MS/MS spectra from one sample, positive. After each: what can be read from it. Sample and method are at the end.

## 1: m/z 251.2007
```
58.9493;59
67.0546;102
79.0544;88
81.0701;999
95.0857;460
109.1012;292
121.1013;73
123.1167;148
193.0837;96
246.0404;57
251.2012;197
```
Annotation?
The ion is C16H27O2+. (p = 1.00). It comes off at 257 s.
Annotated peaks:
- 67.0546 C5H7+
- 79.0544 C6H7+
- 81.0701 C6H9+
- 95.0857 C7H11+
- 109.1012 C8H13+
- 121.1013 C9H13+
- 123.1167 C9H15+
- 251.2012 precursor

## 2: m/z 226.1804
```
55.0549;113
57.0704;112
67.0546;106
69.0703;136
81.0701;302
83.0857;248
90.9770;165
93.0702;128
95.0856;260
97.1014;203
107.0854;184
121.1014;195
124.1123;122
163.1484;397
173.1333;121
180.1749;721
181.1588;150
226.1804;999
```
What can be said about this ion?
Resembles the [M+H-H2O]+ spectrum of FA 13:1;O2 (m/z 227.1642); the precursor differs by +HN -O. Ion formula C13H24NO2+. Reads as O replaced by NH (such as acid to amide). The formula is firmer than the structure. It comes off at 259 s.
Annotated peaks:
- 55.0549 C4H7+
- 57.0704 C4H9+
- 67.0546 C5H7+
- 69.0703 C5H9+
- 81.0701 C6H9+
- 83.0857 C6H11+
- 93.0702 C7H9+
- 95.0856 C7H11+
- 97.1014 C7H13+
- 107.0854 C8H11+
- 121.1014 C9H13+
- 124.1123 C8H14N+
- 163.1484 C12H19+
- 180.1749 C12H22N+
- 181.1588 C12H21O+
- 226.1804 precursor

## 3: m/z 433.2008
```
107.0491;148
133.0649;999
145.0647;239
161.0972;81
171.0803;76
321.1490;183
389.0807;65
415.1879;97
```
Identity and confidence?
The ion is C27H29O5+. (p = 0.98). It comes off at 256 s.
Annotated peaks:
- 107.0491 C7H7O+
- 133.0649 C9H9O+
- 145.0647 C10H9O+
- 161.0972 C11H13O+
- 171.0803 C12H11O+
- 321.1490 C21H21O3+

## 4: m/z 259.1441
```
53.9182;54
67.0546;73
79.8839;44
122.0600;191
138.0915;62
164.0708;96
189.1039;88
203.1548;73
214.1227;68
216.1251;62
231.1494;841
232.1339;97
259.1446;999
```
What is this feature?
The ion is C15H19N2O2+. (p = 1.00). It comes off at 232 s.
Annotated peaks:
- 67.0546 C5H7+
- 122.0600 C7H8NO+
- 138.0915 C8H12NO+
- 164.0708 C9H10NO2+
- 203.1548 C13H19N2+
- 214.1227 C14H16NO+
- 231.1494 C14H19N2O+
- 232.1339 C14H18NO2+
- 259.1446 precursor

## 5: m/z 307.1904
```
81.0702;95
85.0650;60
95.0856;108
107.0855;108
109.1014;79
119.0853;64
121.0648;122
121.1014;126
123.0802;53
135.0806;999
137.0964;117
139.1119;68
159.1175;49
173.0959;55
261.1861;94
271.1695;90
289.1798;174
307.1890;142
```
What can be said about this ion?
The ion is C18H27O4+. (p = 0.99). It comes off at 249 s.
Annotated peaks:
- 81.0702 C6H9+
- 85.0650 C5H9O+
- 95.0856 C7H11+
- 107.0855 C8H11+
- 109.1014 C8H13+
- 119.0853 C9H11+
- 121.0648 C8H9O+
- 121.1014 C9H13+
- 123.0802 C8H11O+
- 135.0806 C9H11O+
- 137.0964 C9H13O+
- 139.1119 C9H15O+
- 159.1175 C12H15+
- 173.0959 C12H13O+
- 261.1861 C17H25O2+
- 271.1695 C18H23O2+
- 289.1798 C18H25O3+
- 307.1890 precursor

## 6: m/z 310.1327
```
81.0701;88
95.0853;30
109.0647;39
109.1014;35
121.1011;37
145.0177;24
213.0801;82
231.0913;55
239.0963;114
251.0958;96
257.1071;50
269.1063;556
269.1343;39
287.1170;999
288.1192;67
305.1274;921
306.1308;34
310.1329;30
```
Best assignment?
No confident match or formula. It comes off at 270 s.

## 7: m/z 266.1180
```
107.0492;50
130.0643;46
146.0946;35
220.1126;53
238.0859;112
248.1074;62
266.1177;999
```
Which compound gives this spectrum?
Tentative composition C17H16NO2+. (p = 0.85). It comes off at 252 s.
Candidates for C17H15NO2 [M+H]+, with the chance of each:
- 2-(2-ethylphenyl)-4H-isoquinoline-1,3-dione, CCc1ccccc1N1C(=O)Cc2ccccc2C1=O 12%
- something else 88%
Annotated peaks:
- 107.0492 C7H7O+
- 130.0643 C9H8N+
- 220.1126 C16H14N+
- 238.0859 C15H12NO2+
- 248.1074 C17H14NO+
- 266.1177 precursor

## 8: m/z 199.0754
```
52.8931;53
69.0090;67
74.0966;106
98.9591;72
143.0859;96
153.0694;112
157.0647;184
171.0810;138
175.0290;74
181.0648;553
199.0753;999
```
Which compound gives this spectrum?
Likely formula C13H10O2 ([M+H]+, ion C13H11O2+). (p = 0.90). It comes off at 223 s.
Annotated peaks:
- 143.0859 C11H11+
- 153.0694 C12H9+
- 157.0647 C11H9O+
- 171.0810 C12H11O+
- 181.0648 C13H9O+
- 199.0753 precursor

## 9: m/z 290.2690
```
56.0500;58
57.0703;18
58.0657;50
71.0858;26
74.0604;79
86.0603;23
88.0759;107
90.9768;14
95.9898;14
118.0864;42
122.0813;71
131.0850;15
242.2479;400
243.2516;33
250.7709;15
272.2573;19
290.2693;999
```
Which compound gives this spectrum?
Likely formula C16H35NO3 ([M+H]+, ion C16H36NO3+). Likely class: Organonitrogen compounds. (p = 0.90). It comes off at 306 s.
Candidates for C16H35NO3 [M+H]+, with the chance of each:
- N,N-bis(2-hydroxyethyl)dodecan-1-amine oxide, CCCCCCCCCCCC[N+]([O-])(CCO)CCO 49%
- something else 51%
Annotated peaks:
- 56.0500 C3H6N+
- 57.0703 C4H9+
- 58.0657 C3H8N+
- 71.0858 C5H11+
- 74.0604 C3H8NO+
- 86.0603 C4H8NO+
- 88.0759 C4H10NO+
- 118.0864 C5H12NO2+
- 122.0813 C4H12NO3+
- 242.2479 C15H32NO+
- 290.2693 precursor

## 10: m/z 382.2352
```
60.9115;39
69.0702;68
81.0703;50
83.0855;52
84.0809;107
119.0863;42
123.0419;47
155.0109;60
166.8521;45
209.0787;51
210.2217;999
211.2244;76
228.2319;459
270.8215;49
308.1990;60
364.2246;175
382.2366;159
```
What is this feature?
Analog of LPE O-16:1; mass difference -56.0626, -C4H8. Formula C17H36NO6P, [M+H]+. Suggests C4H8 fewer (shorter chain). The link is tentative. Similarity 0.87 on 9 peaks. It comes off at 310 s.
Annotated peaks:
- 69.0702 C5H9+
- 81.0703 C6H9+
- 83.0855 C6H11+
- 84.0809 C5H10N+
- 155.0109 C3H8O5P+
- 210.2217 C14H28N+
- 228.2319 C14H30NO+
- 308.1990 C14H31NO4P+
- 364.2246 C17H35NO5P+
- 382.2366 precursor

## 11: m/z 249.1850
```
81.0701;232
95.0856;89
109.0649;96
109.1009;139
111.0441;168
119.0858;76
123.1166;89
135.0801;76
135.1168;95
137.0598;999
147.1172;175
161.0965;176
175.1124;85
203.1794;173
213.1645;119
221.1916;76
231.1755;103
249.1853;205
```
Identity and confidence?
The ion is C16H25O2+. (p = 0.99). It comes off at 299 s.
Annotated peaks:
- 81.0701 C6H9+
- 95.0856 C7H11+
- 109.0649 C7H9O+
- 109.1009 C8H13+
- 111.0441 C6H7O2+
- 119.0858 C9H11+
- 123.1166 C9H15+
- 135.0801 C9H11O+
- 135.1168 C10H15+
- 137.0598 C8H9O2+
- 147.1172 C11H15+
- 161.0965 C11H13O+
- 175.1124 C12H15O+
- 203.1794 C15H23+
- 213.1645 C16H21+
- 231.1755 C16H23O+
- 249.1853 precursor

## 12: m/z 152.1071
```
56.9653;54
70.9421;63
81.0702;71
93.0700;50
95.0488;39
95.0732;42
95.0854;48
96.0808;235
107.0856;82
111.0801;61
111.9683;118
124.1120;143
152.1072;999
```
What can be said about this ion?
The ion is C9H14NO+. (p = 0.97). It comes off at 250 s.
Annotated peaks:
- 81.0702 C6H9+
- 93.0700 C7H9+
- 95.0488 C6H7O+
- 95.0854 C7H11+
- 96.0808 C6H10N+
- 107.0856 C8H11+
- 111.0801 C7H11O+
- 124.1120 C8H14N+
- 152.1072 precursor

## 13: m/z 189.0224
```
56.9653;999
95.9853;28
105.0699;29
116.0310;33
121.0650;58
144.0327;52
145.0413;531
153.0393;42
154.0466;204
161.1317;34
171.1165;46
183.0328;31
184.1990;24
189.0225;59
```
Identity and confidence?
No confident match or formula. It comes off at 216 s.

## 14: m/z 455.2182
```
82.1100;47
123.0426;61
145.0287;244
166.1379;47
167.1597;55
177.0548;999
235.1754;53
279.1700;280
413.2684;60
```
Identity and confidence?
Likely formula C25H30N2O6 ([M+H]+, ion C25H31N2O6+). Likely class: Cinnamic acids and derivatives. (p = 0.97). It comes off at 237 s.
Candidates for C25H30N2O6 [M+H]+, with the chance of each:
- COc1cc(C=CC(=O)NCCCCCNC(=O)C=Cc2ccc(O)c(OC)c2)ccc1O (in silico) 21%
- something else 79%
Annotated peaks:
- 145.0287 C9H5O2+
- 177.0548 C10H9O3+
- 279.1700 C15H23N2O3+

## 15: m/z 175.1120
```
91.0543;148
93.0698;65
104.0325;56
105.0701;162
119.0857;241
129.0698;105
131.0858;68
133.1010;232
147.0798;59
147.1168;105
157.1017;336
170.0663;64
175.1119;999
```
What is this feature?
The ion is C12H15O+. (p = 1.00). It comes off at 240 s.
Annotated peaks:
- 91.0543 C7H7+
- 93.0698 C7H9+
- 105.0701 C8H9+
- 119.0857 C9H11+
- 129.0698 C10H9+
- 131.0858 C10H11+
- 133.1010 C10H13+
- 147.0798 C10H11O+
- 147.1168 C11H15+
- 157.1017 C12H13+
- 175.1119 precursor

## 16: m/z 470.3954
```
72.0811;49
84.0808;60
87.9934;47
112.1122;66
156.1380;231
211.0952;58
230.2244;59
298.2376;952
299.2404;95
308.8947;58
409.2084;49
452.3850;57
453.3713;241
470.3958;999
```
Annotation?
Tentative composition C26H52N3O4+. (p = 0.60). It comes off at 273 s.
Annotated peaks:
- 72.0811 C4H10N+
- 84.0808 C5H10N+
- 112.1122 C7H14N+
- 156.1380 C9H18NO+
- 298.2376 C17H32NO3+
- 452.3850 C26H50N3O3+
- 470.3958 precursor

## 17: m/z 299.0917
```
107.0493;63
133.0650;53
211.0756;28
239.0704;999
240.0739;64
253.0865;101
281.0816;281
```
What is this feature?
The ion is C17H15O5+. (p = 1.00). It comes off at 250 s.
Annotated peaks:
- 107.0493 C7H7O+
- 133.0650 C9H9O+
- 239.0704 C15H11O3+
- 253.0865 C16H13O3+
- 281.0816 C17H13O4+

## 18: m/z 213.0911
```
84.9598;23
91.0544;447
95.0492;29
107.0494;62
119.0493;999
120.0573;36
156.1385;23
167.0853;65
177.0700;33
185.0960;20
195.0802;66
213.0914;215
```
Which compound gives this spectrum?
The ion is C14H13O2+. (p = 1.00). It comes off at 217 s.
Annotated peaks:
- 91.0544 C7H7+
- 107.0494 C7H7O+
- 119.0493 C8H7O+
- 167.0853 C13H11+
- 195.0802 C14H11O+
- 213.0914 precursor

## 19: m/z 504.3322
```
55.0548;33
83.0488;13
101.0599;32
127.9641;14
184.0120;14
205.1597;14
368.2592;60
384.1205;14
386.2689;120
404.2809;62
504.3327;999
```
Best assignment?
Tentative composition C29H46NO6+. (p = 0.89). It comes off at 272 s.
Annotated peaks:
- 55.0548 C4H7+
- 83.0488 C5H7O+
- 101.0599 C5H9O2+
- 205.1597 C14H21O+
- 368.2592 C24H34NO2+
- 386.2689 C24H36NO3+
- 404.2809 C24H38NO4+
- 504.3327 precursor

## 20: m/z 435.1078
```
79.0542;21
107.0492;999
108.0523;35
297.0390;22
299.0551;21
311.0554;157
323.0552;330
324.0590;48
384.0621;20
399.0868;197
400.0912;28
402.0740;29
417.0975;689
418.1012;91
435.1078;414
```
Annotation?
The ion is C24H19O8+. (p = 1.00). It comes off at 225 s.
Annotated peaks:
- 107.0492 C7H7O+
- 311.0554 C17H11O6+
- 323.0552 C18H11O6+
- 399.0868 C24H15O6+
- 417.0975 C24H17O7+
- 435.1078 precursor

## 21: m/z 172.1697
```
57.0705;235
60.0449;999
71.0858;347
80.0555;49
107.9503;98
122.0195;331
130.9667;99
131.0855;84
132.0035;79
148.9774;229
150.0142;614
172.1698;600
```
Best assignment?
Likely formula C10H21NO ([M+H]+, ion C10H22NO+). (p = 0.98). It comes off at 278 s.
Candidates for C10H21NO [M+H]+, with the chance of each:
- N-octan-3-ylacetamide, CCCCCC(CC)NC(C)=O 10%
- something else 90%
Annotated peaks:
- 57.0705 C4H9+
- 60.0449 C2H6NO+
- 71.0858 C5H11+
- 172.1698 precursor

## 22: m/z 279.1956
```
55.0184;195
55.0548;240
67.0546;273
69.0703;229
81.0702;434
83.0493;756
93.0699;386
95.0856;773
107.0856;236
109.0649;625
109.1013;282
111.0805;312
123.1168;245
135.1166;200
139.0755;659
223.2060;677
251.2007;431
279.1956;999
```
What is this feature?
The ion is C17H27O3+. (p = 0.99). It comes off at 311 s.
Annotated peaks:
- 55.0184 C3H3O+
- 55.0548 C4H7+
- 67.0546 C5H7+
- 69.0703 C5H9+
- 81.0702 C6H9+
- 83.0493 C5H7O+
- 93.0699 C7H9+
- 95.0856 C7H11+
- 107.0856 C8H11+
- 109.0649 C7H9O+
- 109.1013 C8H13+
- 111.0805 C7H11O+
- 123.1168 C9H15+
- 135.1166 C10H15+
- 139.0755 C8H11O2+
- 223.2060 C15H27O+
- 251.2007 C16H27O2+
- 279.1956 precursor

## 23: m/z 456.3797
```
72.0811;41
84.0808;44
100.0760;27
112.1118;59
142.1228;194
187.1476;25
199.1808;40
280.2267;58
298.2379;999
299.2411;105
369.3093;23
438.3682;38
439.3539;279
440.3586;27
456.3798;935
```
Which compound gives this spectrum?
Likely formula C25H49N3O4 ([M+H]+, ion C25H50N3O4+). (p = 0.85). It comes off at 258 s.
Annotated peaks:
- 72.0811 C4H10N+
- 84.0808 C5H10N+
- 112.1118 C7H14N+
- 142.1228 C8H16NO+
- 199.1808 C11H23N2O+
- 280.2267 C17H30NO2+
- 298.2379 C17H32NO3+
- 439.3539 C25H47N2O4+
- 456.3798 precursor

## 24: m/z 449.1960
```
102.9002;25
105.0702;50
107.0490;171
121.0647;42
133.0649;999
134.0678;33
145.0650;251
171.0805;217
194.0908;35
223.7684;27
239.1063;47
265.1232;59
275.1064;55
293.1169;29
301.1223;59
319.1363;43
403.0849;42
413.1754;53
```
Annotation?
The ion is C27H29O6+. (p = 0.98). It comes off at 247 s.
Annotated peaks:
- 105.0702 C8H9+
- 107.0490 C7H7O+
- 121.0647 C8H9O+
- 133.0649 C9H9O+
- 145.0650 C10H9O+
- 171.0805 C12H11O+
- 239.1063 C16H15O2+
- 265.1232 C18H17O2+
- 275.1064 C19H15O2+
- 301.1223 C21H17O2+
- 413.1754 C27H25O4+

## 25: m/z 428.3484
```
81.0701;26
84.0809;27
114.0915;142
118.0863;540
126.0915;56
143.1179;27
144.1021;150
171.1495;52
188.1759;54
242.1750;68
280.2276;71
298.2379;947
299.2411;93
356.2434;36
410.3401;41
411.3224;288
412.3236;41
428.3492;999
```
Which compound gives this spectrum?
Tentative composition C23H46N3O4+. (p = 0.82). It comes off at 239 s.
Candidates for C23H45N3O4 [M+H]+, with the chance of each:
- CC(=O)NCCCCNCCCNC(=O)CCCCCCCCCCCCC(=O)O (in silico) 18%
- something else 82%
Annotated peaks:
- 114.0915 C6H12NO+
- 118.0863 C5H12NO2+
- 126.0915 C7H12NO+
- 144.1021 C7H14NO2+
- 171.1495 C9H19N2O+
- 188.1759 C9H22N3O+
- 242.1750 C13H24NO3+
- 280.2276 C17H30NO2+
- 298.2379 C17H32NO3+
- 411.3224 C23H43N2O4+
- 428.3492 precursor

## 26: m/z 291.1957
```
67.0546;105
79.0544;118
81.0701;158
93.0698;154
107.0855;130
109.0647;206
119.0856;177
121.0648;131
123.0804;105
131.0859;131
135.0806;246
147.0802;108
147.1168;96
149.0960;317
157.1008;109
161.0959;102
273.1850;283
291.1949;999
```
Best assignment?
The ion is C18H27O3+. (p = 1.00). It comes off at 225 s.
Annotated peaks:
- 67.0546 C5H7+
- 79.0544 C6H7+
- 81.0701 C6H9+
- 93.0698 C7H9+
- 107.0855 C8H11+
- 109.0647 C7H9O+
- 119.0856 C9H11+
- 121.0648 C8H9O+
- 123.0804 C8H11O+
- 131.0859 C10H11+
- 135.0806 C9H11O+
- 147.0802 C10H11O+
- 147.1168 C11H15+
- 149.0960 C10H13O+
- 157.1008 C12H13+
- 161.0959 C11H13O+
- 273.1850 C18H25O2+
- 291.1949 precursor

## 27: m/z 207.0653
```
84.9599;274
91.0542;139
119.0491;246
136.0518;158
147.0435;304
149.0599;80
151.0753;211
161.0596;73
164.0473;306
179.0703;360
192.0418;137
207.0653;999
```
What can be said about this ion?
Likely formula C11H10O4 ([M+H]+, ion C11H11O4+). (p = 0.96). It comes off at 297 s.
Annotated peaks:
- 91.0542 C7H7+
- 119.0491 C8H7O+
- 136.0518 C8H8O2+•
- 147.0435 C9H7O2+
- 149.0599 C9H9O2+
- 151.0753 C9H11O2+
- 161.0596 C10H9O2+
- 164.0473 C9H8O3+•
- 179.0703 C10H11O3+
- 192.0418 C10H8O4+•
- 207.0653 precursor

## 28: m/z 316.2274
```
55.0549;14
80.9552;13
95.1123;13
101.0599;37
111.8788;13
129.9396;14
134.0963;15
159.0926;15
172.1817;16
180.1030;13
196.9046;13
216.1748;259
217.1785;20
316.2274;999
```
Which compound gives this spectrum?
The ion is C20H30NO2+. (p = 0.99). It comes off at 229 s.
Annotated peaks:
- 55.0549 C4H7+
- 101.0599 C5H9O2+
- 134.0963 C9H12N+
- 180.1030 C10H14NO2+
- 216.1748 C15H22N+
- 316.2274 precursor

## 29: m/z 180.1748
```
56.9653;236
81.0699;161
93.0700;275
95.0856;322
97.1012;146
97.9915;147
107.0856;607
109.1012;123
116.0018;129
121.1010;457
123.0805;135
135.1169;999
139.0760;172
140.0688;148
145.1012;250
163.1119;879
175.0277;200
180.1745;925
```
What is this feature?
The ion is C12H22N+. Possibly formed in the source. (p = 1.00). It comes off at 260 s.
Annotated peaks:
- 81.0699 C6H9+
- 93.0700 C7H9+
- 95.0856 C7H11+
- 97.1012 C7H13+
- 107.0856 C8H11+
- 109.1012 C8H13+
- 121.1010 C9H13+
- 135.1169 C10H15+
- 180.1745 precursor

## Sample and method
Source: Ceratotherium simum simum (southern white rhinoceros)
Instrument: Q Exactive
Study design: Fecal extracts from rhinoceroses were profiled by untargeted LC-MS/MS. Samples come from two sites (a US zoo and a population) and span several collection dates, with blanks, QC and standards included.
Extract: methanol-water (1:1)
Setting: zoo
Health: healthy
Method: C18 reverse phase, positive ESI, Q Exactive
Latitude and longitude as deposited: 32.88 N, 117.23 W
Sex: female
Material: feces
Title: SD Zoo - Rhino fecal samples 2019
